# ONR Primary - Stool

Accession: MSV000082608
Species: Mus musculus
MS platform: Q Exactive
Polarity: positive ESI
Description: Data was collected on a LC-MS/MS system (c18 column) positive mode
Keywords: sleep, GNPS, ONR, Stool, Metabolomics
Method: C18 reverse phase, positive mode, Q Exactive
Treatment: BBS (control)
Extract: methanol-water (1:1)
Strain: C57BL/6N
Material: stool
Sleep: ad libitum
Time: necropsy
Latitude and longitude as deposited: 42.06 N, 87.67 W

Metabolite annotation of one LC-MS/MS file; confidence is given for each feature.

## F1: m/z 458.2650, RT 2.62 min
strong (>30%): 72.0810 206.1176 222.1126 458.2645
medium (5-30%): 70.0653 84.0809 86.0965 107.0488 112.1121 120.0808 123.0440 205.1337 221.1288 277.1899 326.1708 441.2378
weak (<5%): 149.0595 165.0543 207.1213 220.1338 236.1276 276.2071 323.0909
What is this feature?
Ion C25H36N3O5+, likely [M+H]+ of C25H35N3O5; structure open. Class: Phenols. (p = 0.99).
Fragment ions: 70.0653 C4H8N+ | 72.0810 C4H10N+ | 84.0809 C5H10N+ | 86.0965 C5H12N+ | 107.0488 C7H7O+ | 112.1121 C7H14N+ | 120.0808 C8H10N+ | 123.0440 C7H7O2+ | 149.0595 C9H9O2+ | 165.0543 C9H9O3+ | 205.1337 C12H17N2O+ | 206.1176 C12H16NO2+ | 220.1338 C13H18NO2+ | 221.1288 C12H17N2O2+ | 222.1126 C12H16NO3+ | 236.1276 C13H18NO3+ | 276.2071 C16H26N3O+ loss of C9H10O4 | 277.1899 C16H25N2O2+ loss of C9H11NO3 | 326.1708 C15H24N3O5+ loss of C10H12 | 441.2378 C25H33N2O5+ loss of NH3 | 458.2645 precursor
Candidates for C25H35N3O5 [M+H]+, with the chance of each: NCCCCN(CCCNC(=O)CCc1ccc(O)cc1)C(=O)CCc1ccc(O)c(O)c1 (in silico): 0.10 | NCCCCN(CCCNC(=O)CCc1ccc(O)c(O)c1)C(=O)CCc1ccc(O)cc1 (in silico): 0.06 | none of these: 0.84

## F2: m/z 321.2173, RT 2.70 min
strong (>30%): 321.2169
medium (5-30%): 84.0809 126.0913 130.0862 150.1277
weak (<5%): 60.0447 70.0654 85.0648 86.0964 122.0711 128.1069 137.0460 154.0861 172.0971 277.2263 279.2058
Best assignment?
Tentative composition C18H29N2O3+. Another ion of the same compound would help confirm this. (p = 0.69).
Fragment ions: 60.0447 C2H6NO+ | 70.0654 C4H8N+ | 84.0809 C5H10N+ | 85.0648 C5H9O+ | 86.0964 C5H12N+ | 126.0913 C7H12NO+ loss of C11H17NO2 | 128.1069 C7H14NO+ loss of C11H15NO2 | 130.0862 C6H12NO2+ loss of C12H17NO | 150.1277 C10H16N+ loss of C8H13NO3 | 154.0861 C8H12NO2+ loss of C10H17NO | 172.0971 C8H14NO3+ loss of C10H15N | 277.2263 C17H29N2O+ loss of CO2 | 279.2058 C16H27N2O2+ loss of C2H2O | 321.2169 precursor

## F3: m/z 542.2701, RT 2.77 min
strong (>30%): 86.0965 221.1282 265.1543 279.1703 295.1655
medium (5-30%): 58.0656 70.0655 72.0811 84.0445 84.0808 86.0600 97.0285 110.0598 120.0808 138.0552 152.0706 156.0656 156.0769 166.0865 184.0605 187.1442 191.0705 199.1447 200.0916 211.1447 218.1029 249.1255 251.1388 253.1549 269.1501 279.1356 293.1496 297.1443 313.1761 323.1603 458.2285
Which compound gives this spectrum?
Ion C25H40N3O10+, likely [M+H]+ of C25H39N3O10; structure open. (p = 0.92).
Fragment ions: 58.0656 C3H8N+ | 70.0655 C4H8N+ | 72.0811 C4H10N+ | 84.0445 C4H6NO+ | 84.0808 C5H10N+ | 86.0600 C4H8NO+ | 86.0965 C5H12N+ | 97.0285 C5H5O2+ | 110.0598 C6H8NO+ | 120.0808 C8H10N+ | 138.0552 C7H8NO2+ | 152.0706 C8H10NO2+ | 156.0656 C7H10NO3+ | 156.0769 C6H10N3O2+ | 166.0865 C9H12NO2+ | 184.0605 C8H10NO4+ | 187.1442 C9H19N2O2+ | 191.0705 C11H11O3+ | 199.1447 C10H19N2O2+ | 200.0916 C9H14NO4+ | 211.1447 C11H19N2O2+ | 218.1029 C9H16NO5+ | 221.1282 C12H17N2O2+ | 251.1388 C13H19N2O3+ | 253.1549 C13H21N2O3+ | 265.1543 C14H21N2O3+ | 269.1501 C13H21N2O4+ | 279.1356 C17H17N3O+• | 279.1703 C15H23N2O3+ | 293.1496 C15H21N2O4+ | 295.1655 C15H23N2O4+ | 297.1443 C14H21N2O5+ | 313.1761 C15H25N2O5+ | 323.1603 C16H23N2O5+ | 458.2285 C24H32N3O6+ loss of CH8O4
Candidates for C25H39N3O10 [M+H]+, with the chance of each: CC(C)CC(NC(=O)C(NCC(=O)C(O)C(O)C(O)CO)C(C)O)C(=O)NC(Cc1ccccc1)C(=O)O (in silico): 0.16 | CCC(C)C(NC(=O)C(NCC(=O)C(O)C(O)C(O)CO)C(C)O)C(=O)NC(Cc1ccccc1)C(=O)O (in silico): 0.03 | none of these: 0.81

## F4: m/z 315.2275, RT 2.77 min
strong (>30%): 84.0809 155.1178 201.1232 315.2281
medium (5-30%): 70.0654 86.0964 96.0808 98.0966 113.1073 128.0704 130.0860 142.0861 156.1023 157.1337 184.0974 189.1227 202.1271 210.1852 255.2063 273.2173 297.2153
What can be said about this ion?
Ion C16H31N2O4+, likely [M+H]+ of C16H30N2O4; structure open. Class: Carboxylic acids and derivatives. (p = 0.97).
Fragment ions: 70.0654 C4H8N+ | 84.0809 C5H10N+ | 86.0964 C5H12N+ | 96.0808 C6H10N+ | 98.0966 C6H12N+ | 113.1073 C6H13N2+ | 128.0704 C6H10NO2+ loss of C10H21NO2 | 130.0860 C6H12NO2+ loss of C10H19NO2 | 142.0861 C7H12NO2+ loss of C9H19NO2 | 155.1178 C8H15N2O+ loss of C8H16O3 | 156.1023 C8H14NO2+ loss of C8H17NO2 | 157.1337 C8H17N2O+ loss of C8H14O3 | 184.0974 C9H14NO3+ loss of C7H17NO | 189.1227 C8H17N2O3+ loss of C8H14O | 201.1232 C9H17N2O3+ loss of C7H14O | 210.1852 C13H24NO+ loss of C3H7NO3 | 255.2063 C14H27N2O2+ loss of C2H4O2 | 273.2173 C14H29N2O3+ loss of C2H2O | 315.2281 precursor
Candidates for C16H30N2O4 [M+H]+, with the chance of each: CCCCCC(=O)CCNCCCCC(NC(C)=O)C(=O)O (in silico): 0.15 | none of these: 0.85

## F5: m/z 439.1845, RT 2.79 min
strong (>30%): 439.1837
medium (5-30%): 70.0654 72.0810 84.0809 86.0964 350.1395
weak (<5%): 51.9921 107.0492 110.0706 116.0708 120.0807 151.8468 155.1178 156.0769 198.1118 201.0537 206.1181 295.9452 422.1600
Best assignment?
Ion C22H28N2NaO6+, likely [M+Na]+ of C22H28N2O6; structure open. Another ion of the same compound would help confirm this. (p = 0.92).
Fragment ions: 70.0654 C4H8N+ | 72.0810 C4H10N+ | 84.0809 C5H10N+ | 86.0964 C5H12N+ | 107.0492 C7H7O+ | 116.0708 C5H10NO2+ | 120.0807 C8H10N+ | 155.1178 C8H15N2O+ | 198.1118 C10H16NO3+ | 201.0537 C12H9O3+ | 206.1181 C12H16NO2+ | 350.1395 C21H20NO4+ loss of CH8NNaO2 | 439.1837 precursor

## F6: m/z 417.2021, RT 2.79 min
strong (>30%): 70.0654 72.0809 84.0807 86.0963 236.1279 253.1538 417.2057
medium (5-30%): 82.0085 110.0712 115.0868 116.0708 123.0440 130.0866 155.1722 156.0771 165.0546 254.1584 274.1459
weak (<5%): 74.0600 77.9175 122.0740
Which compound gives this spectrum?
Ion C22H29N2O6+, likely [M+H]+ of C22H28N2O6; structure open. Class: Phenols. (p = 0.95).
Fragment ions: 70.0654 C4H8N+ | 72.0809 C4H10N+ | 74.0600 C3H8NO+ | 84.0807 C5H10N+ | 86.0963 C5H12N+ | 115.0868 C5H11N2O+ | 116.0708 C5H10NO2+ | 123.0440 C7H7O2+ | 130.0866 C6H12NO2+ | 165.0546 C9H9O3+ | 236.1279 C13H18NO3+ loss of C9H11NO3 | 253.1538 C13H21N2O3+ loss of C9H8O3 | 417.2057 precursor
Candidates for C22H28N2O6 [M+H]+, with the chance of each: O=C(CCc1ccc(O)c(O)c1)NCCCCNC(=O)CCc1ccc(O)c(O)c1 (in silico): 0.20 | O=C(CCc1ccc(O)cc1O)NCCCCNC(=O)CCc1ccc(O)cc1O: 0.04 | none of these: 0.76

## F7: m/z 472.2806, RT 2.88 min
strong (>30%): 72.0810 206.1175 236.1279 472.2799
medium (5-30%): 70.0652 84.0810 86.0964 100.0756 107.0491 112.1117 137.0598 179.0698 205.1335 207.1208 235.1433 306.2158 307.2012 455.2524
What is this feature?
Ion C26H38N3O5+, likely [M+H]+ of C26H37N3O5; structure open. Class: Phenols. (p = 0.94).
Fragment ions: 70.0652 C4H8N+ | 72.0810 C4H10N+ | 84.0810 C5H10N+ | 86.0964 C5H12N+ | 100.0756 C5H10NO+ | 107.0491 C7H7O+ | 112.1117 C7H14N+ | 137.0598 C8H9O2+ | 179.0698 C10H11O3+ | 205.1335 C12H17N2O+ | 206.1175 C12H16NO2+ | 235.1433 C13H19N2O2+ | 236.1279 C13H18NO3+ | 307.2012 C17H27N2O3+ loss of C9H11NO2 | 455.2524 C26H35N2O5+ loss of NH3 | 472.2799 precursor
Candidates for C26H37N3O5 [M+H]+, with the chance of each: COc1cc(CCC(=O)NCCCN(CCCCN)C(=O)CCc2ccc(O)cc2)ccc1O (in silico): 0.12 | COc1cc(CCC(=O)N(CCCCN)CCCNC(=O)CCc2ccc(O)cc2)ccc1O (in silico): 0.05 | none of these: 0.83

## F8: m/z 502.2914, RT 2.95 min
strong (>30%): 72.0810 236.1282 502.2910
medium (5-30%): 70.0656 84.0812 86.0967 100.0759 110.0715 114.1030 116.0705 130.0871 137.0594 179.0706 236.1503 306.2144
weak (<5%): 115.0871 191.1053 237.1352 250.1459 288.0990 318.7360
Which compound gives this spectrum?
Ion C27H40N3O6+, likely [M+H]+ of C27H39N3O6; structure open. Class: Phenols. (p = 0.94).
Fragment ions: 70.0656 C4H8N+ | 72.0810 C4H10N+ | 84.0812 C5H10N+ | 86.0967 C5H12N+ | 100.0759 C5H10NO+ | 110.0715 C5H8N3+ | 114.1030 C5H12N3+ | 115.0871 C5H11N2O+ | 116.0705 C5H10NO2+ | 130.0871 C6H12NO2+ | 137.0594 C8H9O2+ | 179.0706 C10H11O3+ | 236.1282 C13H18NO3+ | 502.2910 precursor
Candidates for C27H39N3O6 [M+H]+, with the chance of each: COc1cc(CCC(=O)NCCCCNCCCNC(=O)CCc2ccc(O)c(OC)c2)ccc1O (in silico): 0.16 | COc1ccc(CCC(=O)NCCCCNCCCNC(=O)CCc2ccc(OC)c(O)c2)cc1O (in silico): 0.03 | none of these: 0.81

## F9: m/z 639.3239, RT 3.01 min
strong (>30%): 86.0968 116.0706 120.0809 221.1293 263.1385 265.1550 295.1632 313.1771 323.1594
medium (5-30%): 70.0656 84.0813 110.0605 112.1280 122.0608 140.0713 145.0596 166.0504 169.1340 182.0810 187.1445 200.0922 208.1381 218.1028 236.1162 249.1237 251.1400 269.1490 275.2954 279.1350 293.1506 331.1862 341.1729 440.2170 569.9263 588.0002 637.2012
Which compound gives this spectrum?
Ion C30H47N4O11+, likely [M+H]+ of C30H46N4O11; structure open. Class: Carboxylic acids and derivatives. (p = 0.95).
Fragment ions: 70.0656 C4H8N+ | 84.0813 C5H10N+ | 86.0968 C5H12N+ | 110.0605 C6H8NO+ | 116.0706 C5H10NO2+ | 120.0809 C8H10N+ | 122.0608 C7H8NO+ | 140.0713 C7H10NO2+ | 166.0504 C8H8NO3+ | 169.1340 C9H17N2O+ | 182.0810 C9H12NO3+ | 187.1445 C9H19N2O2+ | 200.0922 C9H14NO4+ | 218.1028 C9H16NO5+ | 221.1293 C12H17N2O2+ | 249.1237 C13H17N2O3+ | 251.1400 C13H19N2O3+ | 263.1385 C14H19N2O3+ | 265.1550 C14H21N2O3+ | 269.1490 C13H21N2O4+ | 279.1350 C14H19N2O4+ | 293.1506 C15H21N2O4+ | 313.1771 C18H23N3O2+• | 323.1594 C16H23N2O5+ | 331.1862 C15H27N2O6+
Candidates for C30H46N4O11 [M+H]+, with the chance of each: CC(C)CC(NC(=O)C(NCC(=O)C(O)C(O)C(O)CO)C(C)O)C(=O)NC(Cc1ccccc1)C(=O)N1CCCC1C(=O)O (in silico): 0.18 | none of these: 0.82

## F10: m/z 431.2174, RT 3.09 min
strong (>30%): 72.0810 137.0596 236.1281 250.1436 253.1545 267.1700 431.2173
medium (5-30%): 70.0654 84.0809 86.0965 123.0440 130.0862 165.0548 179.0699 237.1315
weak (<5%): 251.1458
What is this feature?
Ion C23H31N2O6+, likely [M+H]+ of C23H30N2O6; structure open. Class: Phenols. (p = 1.00).
Fragment ions: 70.0654 C4H8N+ | 72.0810 C4H10N+ | 84.0809 C5H10N+ | 86.0965 C5H12N+ | 123.0440 C7H7O2+ | 130.0862 C6H12NO2+ | 137.0596 C8H9O2+ | 165.0548 C9H9O3+ | 179.0699 C10H11O3+ | 236.1281 C13H18NO3+ loss of C10H13NO3 | 250.1436 C14H20NO3+ loss of C9H11NO3 | 253.1545 C13H21N2O3+ loss of C10H10O3 | 267.1700 C14H23N2O3+ loss of C9H8O3 | 431.2173 precursor
Candidates for C23H30N2O6 [M+H]+, with the chance of each: COc1cc(CCC(=O)NCCCCNC(=O)CCc2ccc(O)c(O)c2)ccc1O (in silico): 0.20 | COc1ccc(CCC(=O)NCCCCNC(=O)CCc2ccc(O)c(O)c2)cc1O (in silico): 0.03 | none of these: 0.77

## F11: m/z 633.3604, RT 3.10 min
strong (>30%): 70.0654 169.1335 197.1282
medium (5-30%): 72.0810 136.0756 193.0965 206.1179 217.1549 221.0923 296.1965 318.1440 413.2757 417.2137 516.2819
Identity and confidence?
Ion C31H49N6O8+, likely [M+H]+ of C31H48N6O8; structure open. (p = 0.95).
Fragment ions: 70.0654 C4H8N+ | 72.0810 C4H10N+ | 136.0756 C8H10NO+ | 169.1335 C9H17N2O+ | 193.0965 C10H13N2O2+ | 197.1282 C10H17N2O2+ | 206.1179 C12H16NO2+ | 217.1549 C10H21N2O3+ | 221.0923 C11H13N2O3+ | 296.1965 C15H26N3O3+ | 318.1440 C16H20N3O4+ | 413.2757 C20H37N4O5+ | 417.2137 C21H29N4O5+ | 516.2819 C26H38N5O6+ loss of C5H11NO2
Candidates for C31H48N6O8 [M+H]+, with the chance of each: CC(C)C(NC(=O)C(NC(=O)C(NC(=O)C1CCCN1C(=O)C(Cc1ccc(O)cc1)NC(=O)CN)C(C)C)C(C)C)C(=O)O (in silico): 0.22 | none of these: 0.78

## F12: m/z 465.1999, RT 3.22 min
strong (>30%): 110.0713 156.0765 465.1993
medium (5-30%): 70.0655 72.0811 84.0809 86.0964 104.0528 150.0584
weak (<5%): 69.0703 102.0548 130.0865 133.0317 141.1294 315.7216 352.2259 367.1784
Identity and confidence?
The ion is C24H30N2NaO6+. Another ion of the same compound would help confirm this. (p = 0.92).
Fragment ions: 69.0703 C5H9+ | 70.0655 C4H8N+ | 72.0811 C4H10N+ | 84.0809 C5H10N+ | 86.0964 C5H12N+ | 102.0548 C4H8NO2+ | 130.0865 C6H12NO2+ | 352.2259 C23H30NO2+ loss of CNNaO4 | 465.1993 precursor
